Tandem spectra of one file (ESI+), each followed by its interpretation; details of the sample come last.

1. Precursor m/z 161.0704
> 30 %: 51.0223 [C4H3+] / 77.0378 [C6H5+] | 5–30 %: 50.0144 / 52.0319 / 53.0370 [C4H5+] / 63.0226 [C5H3+] / 64.0276 / 67.0426 / 89.0369 [C7H5+] / 91.0526 [C7H7+] / 104.0478 [C7H6N+] | ≤ 5 %: 59.9577
ID: Likely formula C9H8N2O ([M+H]+, ion C9H9N2O+). RT 1.3 min.

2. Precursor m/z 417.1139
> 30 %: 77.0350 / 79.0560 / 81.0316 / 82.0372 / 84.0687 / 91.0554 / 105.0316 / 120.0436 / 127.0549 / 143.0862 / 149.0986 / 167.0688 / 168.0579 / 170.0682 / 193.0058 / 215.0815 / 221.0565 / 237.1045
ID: Not annotated. RT 1.3 min.

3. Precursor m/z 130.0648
> 30 %: 50.0151 / 51.0226 [C4H3+] | 5–30 %: 62.0147 / 63.0216 [C5H3+] / 74.0140 / 75.0214 | ≤ 5 %: 64.0170 / 78.0337
ID: [M+H]+, C9H7N, c1ccc2ncccc2c1, Quinoline [level 2]. RT 1.4 min.

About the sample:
Species: Antarctic bacteria
Instrument: Agilent QTOF
Medium: M2
Study: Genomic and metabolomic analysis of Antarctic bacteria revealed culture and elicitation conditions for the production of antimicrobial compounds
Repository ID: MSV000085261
